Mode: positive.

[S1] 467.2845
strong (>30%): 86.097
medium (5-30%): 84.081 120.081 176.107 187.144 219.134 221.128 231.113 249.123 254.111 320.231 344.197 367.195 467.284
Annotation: Ion C21H40N4NaO6+, likely [M+Na]+ of C21H40N4O6; structure open. This ion alone may not settle the call. (p = 0.92). Eluted at 2.5 min.
Peak assignments: 84.081 = C5H10N+; 86.097 = C5H12N+; 120.081 = C8H10N+; 176.107 = C11H14NO+; 187.144 = C9H19N2O2+; 219.134 = C9H19N2O4+; 221.128 = C12H17N2O2+; 231.113 = C13H15N2O2+; 249.123 = C13H17N2O3+; 254.111 = C9H17N3NaO4+; 320.231 = C16H31N3NaO2+; 344.197 = C19H26N3O3+; 367.195 = C15H28N4NaO5+; 467.284 = C21H40N4NaO6+ (precursor)

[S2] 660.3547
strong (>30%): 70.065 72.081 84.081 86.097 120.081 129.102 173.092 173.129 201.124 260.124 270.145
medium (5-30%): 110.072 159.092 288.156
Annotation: Ion C28H50N7O11+, likely [M+H]+ of C28H49N7O11; structure open. (p = 0.94). Eluted at 2.6 min.
Structure candidates for C28H49N7O11 [M+H]+, most likely first: CC(C)CC(NC(=O)C(N)CO)C(=O)NC(CO)C(=O)NC(CC(C)C)C(=O)NC(CO)C(=O)N1CCCC1C(=O)NCC(=O)O 0.47; not listed 0.53
Peak assignments: 70.065 = C4H8N+; 72.081 = C4H10N+; 84.081 = C5H10N+; 86.097 = C5H12N+; 110.072 = C5H8N3+; 120.081 = C8H10N+; 129.102 = C6H13N2O+; 159.092 = C10H11N2+; 173.092 = C7H13N2O3+; 173.129 = C8H17N2O2+; 201.124 = C9H17N2O3+; 260.124 = C10H18N3O5+; 270.145 = C12H20N3O4+

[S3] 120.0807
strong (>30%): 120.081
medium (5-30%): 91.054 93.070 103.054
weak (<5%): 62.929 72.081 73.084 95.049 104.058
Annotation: Composition C8H10N+; not identified further. (p = 1.00) May be an in-source fragment of S1. Eluted at 2.6 min.
Peak assignments: 91.054 = C7H7+ loss of CH3N; 93.070 = C7H9+ loss of HCN; 103.054 = C8H7+ loss of NH3; 120.081 = C8H10N+ (precursor)

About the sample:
Organism: Homo sapiens
Mass spectrometer: Q Exactive
Study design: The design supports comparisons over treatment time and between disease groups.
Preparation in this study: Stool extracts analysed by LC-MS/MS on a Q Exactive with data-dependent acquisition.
Time: week 2
Clinical group: Crohn's disease
Material: feces
Title: Untargeted Metabolomics Samples UCSD
MassIVE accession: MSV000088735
